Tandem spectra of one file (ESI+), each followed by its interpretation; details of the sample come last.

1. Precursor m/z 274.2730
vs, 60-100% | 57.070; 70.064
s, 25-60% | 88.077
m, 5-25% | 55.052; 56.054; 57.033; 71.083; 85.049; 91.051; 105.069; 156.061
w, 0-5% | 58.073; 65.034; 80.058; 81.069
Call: Ion formula C16H36NO2+; adduct and structure open. Estimated probability 0.99. It comes off at 117 s.
Ranked candidates: Lauryldiethanolamine, CCCCCCCCCCCCN(CCO)CCO as [M+H]+, p=0.32; 2-[2-ethyldecyl(2-hydroxyethyl)amino]ethanol, CCCCCCCCC(CC)CN(CCO)CCO as [M+H]+, p=0.05; Palmitic acid, CCCCCCCCCCCCCCCC(=O)O as [M+NH4]+, p=0.04; none of these, p=0.59
Annotated peaks: 57.033 = C3H5O+; 57.070 = C4H9+; 70.064 = C4H8N+; 88.077 = C4H10NO+

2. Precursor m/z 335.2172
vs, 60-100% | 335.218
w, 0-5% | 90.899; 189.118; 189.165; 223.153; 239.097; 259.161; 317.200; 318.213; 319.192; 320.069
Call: Unknown. It comes off at 124 s.

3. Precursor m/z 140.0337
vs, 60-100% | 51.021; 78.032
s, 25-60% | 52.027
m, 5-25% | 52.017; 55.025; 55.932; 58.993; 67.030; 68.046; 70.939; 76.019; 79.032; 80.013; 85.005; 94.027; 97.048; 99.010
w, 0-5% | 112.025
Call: Ion C6H6NO3+, likely [M+H]+ of C6H5NO3; structure open. Estimated probability 0.95. It comes off at 32 s.
Ranked candidates for C6H5NO3 [M+H]+: 6-hydroxynicotinate, O=C(O)c1ccc(=O)[nH]c1, p=0.39; none of these, p=0.61
Annotated peaks: 51.021 = C4H3+ loss of C2H3NO3; 52.017 = C3H2N+ loss of C3H4O3; 78.032 = C5H4N+ loss of CH2O3; 80.013 = C4H2NO+ loss of C2H4O2

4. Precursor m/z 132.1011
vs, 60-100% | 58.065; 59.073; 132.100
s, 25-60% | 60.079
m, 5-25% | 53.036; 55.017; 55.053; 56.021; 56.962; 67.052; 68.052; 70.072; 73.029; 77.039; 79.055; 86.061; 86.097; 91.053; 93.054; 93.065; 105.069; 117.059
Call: Ion formula C6H14NO2+; adduct and structure open. Estimated probability 0.99. It comes off at 96 s.
Ranked candidates: (2-hydroxy-3-oxopropyl)-trimethylazanium, C[N+](C)(C)CC(O)C=O as [M]+, p=0.18; Beta-alanine betaine, C[N+](C)(C)CCC(=O)[O-] as [M+H]+, p=0.08; none of these, p=0.74
Annotated peaks: 55.017 = C3H3O+ loss of C3H11NO; 55.053 = C4H7+ loss of C2H7NO2; 58.065 = C3H8N+ loss of C3H6O2; 60.079 = C3H10N+ loss of C3H4O2; 73.029 = C3H5O2+ loss of C3H9N; 79.055 = C6H7+ loss of 2 H2O + NH3; 86.061 = C4H8NO+ loss of C2H6O; 86.097 = C5H12N+ loss of CH2O2; 132.100 = C6H14NO2+ (precursor)

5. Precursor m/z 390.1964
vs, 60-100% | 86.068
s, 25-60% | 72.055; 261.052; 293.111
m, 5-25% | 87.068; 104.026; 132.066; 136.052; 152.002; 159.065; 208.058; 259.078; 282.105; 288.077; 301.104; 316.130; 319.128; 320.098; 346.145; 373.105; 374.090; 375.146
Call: No confident match or formula. It comes off at 69 s.

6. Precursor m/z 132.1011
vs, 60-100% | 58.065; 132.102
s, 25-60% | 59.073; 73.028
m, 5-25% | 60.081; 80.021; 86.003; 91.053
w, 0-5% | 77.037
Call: Ion formula C6H14NO2+; adduct and structure open. Estimated probability 1.00. It comes off at 26 s.
Ranked candidates for C6H13NO2 [M+H]+: Beta-alanine betaine, C[N+](C)(C)CCC(=O)[O-], p=0.44; none of these, p=0.56
Annotated peaks: 58.065 = C3H8N+ loss of C3H6O2; 60.081 = C3H10N+ loss of C3H4O2; 73.028 = C3H5O2+ loss of C3H9N; 132.102 = C6H14NO2+ (precursor)

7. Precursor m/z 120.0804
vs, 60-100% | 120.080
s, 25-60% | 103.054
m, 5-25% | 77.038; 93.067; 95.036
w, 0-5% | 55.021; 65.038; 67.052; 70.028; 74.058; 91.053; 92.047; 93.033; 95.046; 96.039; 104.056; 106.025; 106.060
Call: Ion formula C8H10N+; adduct and structure open. Estimated probability 0.99. It comes off at 68 s.
Annotated peaks: 65.038 = C5H5+ loss of C3H5N; 77.038 = C6H5+ loss of C2H5N; 91.053 = C7H7+ loss of CH3N; 103.054 = C8H7+ loss of NH3; 120.080 = C8H10N+ (precursor)

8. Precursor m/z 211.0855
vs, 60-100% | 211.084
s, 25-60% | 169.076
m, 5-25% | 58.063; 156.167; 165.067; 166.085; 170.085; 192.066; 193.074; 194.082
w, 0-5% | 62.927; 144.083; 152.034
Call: Ion C13H11N2O+, likely [M+H]+ of C13H10N2O; structure open. Estimated probability 0.92. It comes off at 117 s.
Ranked candidates for C13H10N2O [M+H]+: 1-acetyl beta carboline, CC(=O)c1nccc2c1[nH]c1ccccc12, p=0.36; none of these, p=0.64
Annotated peaks: 169.076 = C11H9N2+ loss of C2H2O; 193.074 = C13H9N2+ loss of H2O; 211.084 = C13H11N2O+ (precursor)

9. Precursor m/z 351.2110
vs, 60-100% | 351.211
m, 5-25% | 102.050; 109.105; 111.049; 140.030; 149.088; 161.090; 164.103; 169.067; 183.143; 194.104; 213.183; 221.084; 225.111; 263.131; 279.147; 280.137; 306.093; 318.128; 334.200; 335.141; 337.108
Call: No annotation. It comes off at 99 s.

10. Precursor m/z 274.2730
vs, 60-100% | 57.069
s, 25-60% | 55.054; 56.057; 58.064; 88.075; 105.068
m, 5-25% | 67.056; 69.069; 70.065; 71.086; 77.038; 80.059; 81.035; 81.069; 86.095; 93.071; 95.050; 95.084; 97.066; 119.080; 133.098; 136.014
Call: Ion formula C16H36NO2+; adduct and structure open. Class: Fatty Acyls. Estimated probability 1.00. It comes off at 118 s.
Annotated peaks: 55.054 = C4H7+; 57.069 = C4H9+; 69.069 = C5H9+; 71.086 = C5H11+; 81.069 = C6H9+; 93.071 = C7H9+; 95.084 = C7H11+; 97.066 = C6H9O+

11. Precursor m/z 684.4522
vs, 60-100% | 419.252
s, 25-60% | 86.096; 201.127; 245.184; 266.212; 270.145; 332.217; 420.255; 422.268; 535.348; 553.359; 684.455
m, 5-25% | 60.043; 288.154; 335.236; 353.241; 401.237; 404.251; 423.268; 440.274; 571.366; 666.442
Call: Ion C34H62N5O9+, likely [M+H]+ of C34H61N5O9; structure open. Class: Peptidomimetics. Estimated probability 0.96. It comes off at 149 s.
Ranked candidates for C34H61N5O9 [M+H]+: Stephensiolide K, CCCCCCCCCCCC(=O)NC1C(=O)NC(CO)C(=O)NC(CO)C(=O)NC(C(C)CC)C(=O)NC(C(C)CC)C(=O)OC1C, p=0.12; none of these, p=0.88
Annotated peaks: 86.096 = C5H12N+; 201.127 = C14H17O+; 266.212 = C16H28NO2+; 288.154 = C12H22N3O5+; 332.217 = C15H30N3O5+; 335.236 = C24H31O+; 401.237 = C18H33N4O6+; 423.268 = C19H39N2O8+; 666.442 = C34H60N5O8+ loss of H2O; 684.455 = C34H62N5O9+ (precursor)

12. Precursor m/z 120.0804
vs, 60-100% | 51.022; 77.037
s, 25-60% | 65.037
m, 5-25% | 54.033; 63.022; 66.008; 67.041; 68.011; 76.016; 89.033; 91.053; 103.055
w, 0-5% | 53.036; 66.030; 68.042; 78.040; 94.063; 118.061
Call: Ion formula C8H10N+; adduct and structure open. Estimated probability 1.00. It comes off at 67 s.
Annotated peaks: 51.022 = C4H3+ loss of C4H7N; 54.033 = C3H4N+ loss of C5H6; 63.022 = C5H3+ loss of C3H7N; 77.037 = C6H5+ loss of C2H5N; 91.053 = C7H7+ loss of CH3N; 103.055 = C8H7+ loss of NH3

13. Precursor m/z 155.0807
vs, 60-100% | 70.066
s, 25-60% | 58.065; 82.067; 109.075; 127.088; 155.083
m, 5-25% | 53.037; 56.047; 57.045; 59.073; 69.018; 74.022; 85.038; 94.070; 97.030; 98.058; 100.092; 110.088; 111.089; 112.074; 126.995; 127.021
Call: Ion formula C7H11N2O2+; adduct and structure open. Estimated probability 1.00. It comes off at 27 s.
Ranked candidates for C7H10N2O2 [M+H]+: Cyclo-prolylglycine, O=C1NCC(=O)N2CCCC12, p=0.22; 1,4,5,6,7,8-hexahydro-[1,2]oxazolo[3,4-c]azepin-3-one, O=c1o[nH]c2c1CCCNC2, p=0.06; 3-propan-2-ylidenepiperazine-2,5-dione, CC(C)=C1NC(=O)CNC1=O, p=0.04; none of these, p=0.68
Annotated peaks: 57.045 = C2H5N2+ loss of C5H6O2; 58.065 = C3H8N+ loss of C4H3NO2; 70.066 = C4H8N+ loss of C3H3NO2; 74.022 = C2H4NO2+ loss of C5H7N; 85.038 = C3H5N2O+ loss of C4H6O; 109.075 = C6H9N2+ loss of CH2O2; 112.074 = C6H10NO+ loss of HNCO; 127.088 = C6H11N2O+ loss of CO

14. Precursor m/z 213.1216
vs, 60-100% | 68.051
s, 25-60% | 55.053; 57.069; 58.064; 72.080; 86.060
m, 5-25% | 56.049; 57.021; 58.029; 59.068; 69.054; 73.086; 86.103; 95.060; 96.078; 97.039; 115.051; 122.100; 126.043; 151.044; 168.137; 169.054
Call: Ion C10H17N2O3+, likely [M+H]+ of C10H16N2O3; structure open. Estimated probability 0.94. It comes off at 44 s.
Ranked candidates for C10H16N2O3 [M+H]+: CC(C)C1NC(=O)C2CC(O)CN2C1=O, p=0.49; CC(C)C1NC(=O)C2C(O)CCN2C1=O, p=0.10; none of these, p=0.41
Annotated peaks: 55.053 = C4H7+; 56.049 = C3H6N+; 57.069 = C4H9+; 58.029 = C2H4NO+; 58.064 = C3H8N+; 68.051 = C4H6N+; 72.080 = C4H10N+; 86.060 = C4H8NO+; 95.060 = C5H7N2+; 97.039 = C4H5N2O+; 115.051 = C4H7N2O2+ loss of C6H10O

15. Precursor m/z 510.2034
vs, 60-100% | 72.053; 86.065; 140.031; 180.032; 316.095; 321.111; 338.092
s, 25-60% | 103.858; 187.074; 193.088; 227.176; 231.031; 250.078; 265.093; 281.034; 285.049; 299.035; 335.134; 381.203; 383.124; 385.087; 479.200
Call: Unknown. It comes off at 74 s.

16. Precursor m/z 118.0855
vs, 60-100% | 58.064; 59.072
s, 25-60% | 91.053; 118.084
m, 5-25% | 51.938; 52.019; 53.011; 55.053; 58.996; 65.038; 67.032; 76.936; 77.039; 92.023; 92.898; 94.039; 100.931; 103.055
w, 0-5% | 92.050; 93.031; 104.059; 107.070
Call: Ion formula C5H12NO2+; adduct and structure open. Class: Carboxylic acids and derivatives. Estimated probability 0.96. It comes off at 40 s.
Annotated peaks: 52.019 = C3H2N+ loss of C2H10O2; 55.053 = C4H7+ loss of CH5NO2; 58.064 = C3H8N+ loss of C2H4O2; 65.038 = C5H5+ loss of 2 H2O + NH3

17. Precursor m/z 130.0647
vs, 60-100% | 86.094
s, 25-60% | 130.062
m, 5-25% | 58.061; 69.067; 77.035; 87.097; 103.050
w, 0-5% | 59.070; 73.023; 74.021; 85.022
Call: Unassigned. It comes off at 80 s.

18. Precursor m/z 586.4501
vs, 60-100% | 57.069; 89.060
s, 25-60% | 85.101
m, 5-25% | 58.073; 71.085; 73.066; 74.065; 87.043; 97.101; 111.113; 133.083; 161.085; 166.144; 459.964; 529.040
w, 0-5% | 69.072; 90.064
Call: Ion C29H64NO10+, likely [M+NH4]+ of C29H60O10; structure open. Estimated probability 0.93. It comes off at 147 s.
Ranked candidates for C29H60O10 [M+NH4]+: CCCCCCCCCCCOCCOCCOCCOCCOCCOCCOCCOCCOCCO, p=0.52; none of these, p=0.48
Annotated peaks: 57.069 = C4H9+; 71.085 = C5H11+; 73.066 = C4H9O+; 85.101 = C6H13+; 87.043 = C4H7O2+; 89.060 = C4H9O2+; 97.101 = C7H13+

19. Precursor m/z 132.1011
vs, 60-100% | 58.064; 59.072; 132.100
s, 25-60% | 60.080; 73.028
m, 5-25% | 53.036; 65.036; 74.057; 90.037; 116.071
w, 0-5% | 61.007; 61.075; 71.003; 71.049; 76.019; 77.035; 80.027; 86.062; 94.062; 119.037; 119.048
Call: Ion formula C6H14NO2+; adduct and structure open. Estimated probability 1.00. It comes off at 24 s.
Ranked candidates for C6H13NO2 [M+H]+: Beta-alanine betaine, C[N+](C)(C)CCC(=O)[O-], p=0.43; none of these, p=0.57
Annotated peaks: 58.064 = C3H8N+ loss of C3H6O2; 60.080 = C3H10N+ loss of C3H4O2; 71.049 = C4H7O+ loss of C2H7NO; 73.028 = C3H5O2+ loss of C3H9N; 116.071 = C5H10NO2+ loss of CH4; 132.100 = C6H14NO2+ (precursor)

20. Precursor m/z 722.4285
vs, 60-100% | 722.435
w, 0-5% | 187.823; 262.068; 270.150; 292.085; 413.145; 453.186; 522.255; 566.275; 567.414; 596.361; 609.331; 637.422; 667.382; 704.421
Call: Level 4: C46H54F3N3O | [M+H]+. It comes off at 135 s.
Annotated peaks: 262.068 = C17H9FNO+; 413.145 = C26H19F2N2O+; 522.255 = C35H34F2NO+; 566.275 = C36H35F3N3+; 609.331 = C41H44F3O+; 637.422 = C44H55F2O+ loss of C2FN3; 667.382 = C43H50F3N2O+ loss of C3H5N; 704.421 = C46H53F3N3+ loss of H2O; 722.435 = C46H55F3N3O+ (precursor)

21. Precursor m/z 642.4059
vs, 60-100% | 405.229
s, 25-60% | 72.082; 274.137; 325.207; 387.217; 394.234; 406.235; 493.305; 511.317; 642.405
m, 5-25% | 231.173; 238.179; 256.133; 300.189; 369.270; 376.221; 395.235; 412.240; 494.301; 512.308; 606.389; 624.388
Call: Ion C31H56N5O9+, likely [M+H]+ of C31H55N5O9; structure open. Estimated probability 0.95. It comes off at 133 s.
Ranked candidates for C31H55N5O9 [M+H]+: Stephensiolide D, CCCCCCCCCC(=O)NC1C(=O)NC(CO)C(=O)NC(CO)C(=O)NC(C(C)C)C(=O)NC(C(C)CC)C(=O)OC1C, p=0.15; none of these, p=0.85
Annotated peaks: 72.082 = C4H10N+; 231.173 = C16H23O+; 238.179 = C14H24NO2+; 256.133 = C16H18NO2+; 325.207 = C12H29N4O6+; 394.234 = C20H32N3O5+; 405.229 = C23H33O6+; 511.317 = C30H43N2O5+; 606.389 = C31H52N5O7+ loss of 2 H2O; 642.405 = C31H56N5O9+ (precursor)

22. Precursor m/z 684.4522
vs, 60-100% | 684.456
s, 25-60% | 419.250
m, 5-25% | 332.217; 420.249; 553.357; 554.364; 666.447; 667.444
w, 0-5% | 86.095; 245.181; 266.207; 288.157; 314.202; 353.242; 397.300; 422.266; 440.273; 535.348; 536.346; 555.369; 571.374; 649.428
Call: Ion C34H62N5O9+, likely [M+H]+ of C34H61N5O9; structure open. Estimated probability 0.96. It comes off at 149 s.
Annotated peaks: 86.095 = C5H12N+; 266.207 = C11H28N3O4+; 314.202 = C10H28N5O6+; 332.217 = C15H30N3O5+; 397.300 = C17H41N4O6+; 420.249 = C22H34N3O5+; 422.266 = C22H36N3O5+; 666.447 = C34H60N5O8+ loss of H2O; 684.456 = C34H62N5O9+ (precursor)

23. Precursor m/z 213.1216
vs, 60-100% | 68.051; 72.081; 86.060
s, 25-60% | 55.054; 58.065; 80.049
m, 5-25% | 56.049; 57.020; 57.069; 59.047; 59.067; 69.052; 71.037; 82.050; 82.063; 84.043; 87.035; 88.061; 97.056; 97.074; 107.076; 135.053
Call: Ion C10H17N2O3+, likely [M+H]+ of C10H16N2O3; structure open. Estimated probability 0.93. It comes off at 43 s.
Ranked candidates for C10H16N2O3 [M+H]+: CC(C)C1NC(=O)C2CC(O)CN2C1=O, p=0.49; CC(C)C1NC(=O)C2C(O)CCN2C1=O, p=0.10; none of these, p=0.41
Annotated peaks: 55.054 = C4H7+; 56.049 = C3H6N+; 57.069 = C4H9+; 58.065 = C3H8N+; 59.047 = C3H7O+; 68.051 = C4H6N+; 72.081 = C4H10N+; 80.049 = C5H6N+; 84.043 = C4H6NO+; 86.060 = C4H8NO+; 97.074 = C5H9N2+

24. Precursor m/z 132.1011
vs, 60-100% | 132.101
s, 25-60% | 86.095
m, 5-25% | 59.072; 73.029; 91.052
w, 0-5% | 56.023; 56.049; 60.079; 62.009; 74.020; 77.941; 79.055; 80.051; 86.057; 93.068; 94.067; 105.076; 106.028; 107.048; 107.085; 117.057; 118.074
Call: Ion C6H14NO2+, likely [M+H]+ of C6H13NO2; structure open. Class: Carboxylic acids and derivatives. Estimated probability 0.90. It comes off at 96 s.
Ranked candidates for C6H13NO2 [M+H]+: Leucine, CC(C)CC(N)C(=O)O, p=0.07; Isoleucine, CCC(C)C(N)C(=O)O, p=0.05; none of these, p=0.88
Annotated peaks: 56.049 = C3H6N+ loss of C3H8O2; 60.079 = C3H10N+ loss of C3H4O2; 73.029 = C3H5O2+ loss of C3H9N; 79.055 = C6H7+ loss of 2 H2O + NH3; 86.095 = C5H12N+ loss of CH2O2; 132.101 = C6H14NO2+ (precursor)

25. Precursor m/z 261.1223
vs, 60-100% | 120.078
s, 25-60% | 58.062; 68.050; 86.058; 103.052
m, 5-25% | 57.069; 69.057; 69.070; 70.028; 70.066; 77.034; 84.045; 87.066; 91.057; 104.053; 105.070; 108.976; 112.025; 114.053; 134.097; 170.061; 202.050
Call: Ion C14H17N2O3+, likely [M+H]+ of C14H16N2O3; structure open. Class: Carboxylic acids and derivatives. Estimated probability 0.92. It comes off at 67 s.
Ranked candidates for C14H16N2O3 [M+H]+: cyclo(Phe-4-Hyp), O=C1C(Cc2ccccc2)N=C(O)C2CC(O)CN12, p=0.42; cyclo(-L-Phe-D-6-Hyp), O=C1C(Cc2ccccc2)N=C(O)C2(O)CCCN12, p=0.21; O=C1NC(Cc2ccccc2)C(=O)N2CCC(O)C12, p=0.07; 3S-hydroxylcyclo(S-Pro-S-Phe), O=C1NC(Cc2ccccc2)C(=O)N2C(O)CCC12, p=0.06; none of these, p=0.24
Annotated peaks: 57.069 = C4H9+; 68.050 = C4H6N+; 69.070 = C5H9+; 70.028 = C3H4NO+; 70.066 = C4H8N+; 84.045 = C4H6NO+; 105.070 = C8H9+; 114.053 = C5H8NO2+; 134.097 = C9H12N+; 170.061 = C11H8NO+ loss of C3H9NO2; 202.050 = C11H8NO3+ loss of C3H9N

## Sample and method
Organism or sample type: Antarctic bacteria
Acquired on: Agilent QTOF
Run details: treatment: sodium nitroprusside (SNP); medium: YEME
Study: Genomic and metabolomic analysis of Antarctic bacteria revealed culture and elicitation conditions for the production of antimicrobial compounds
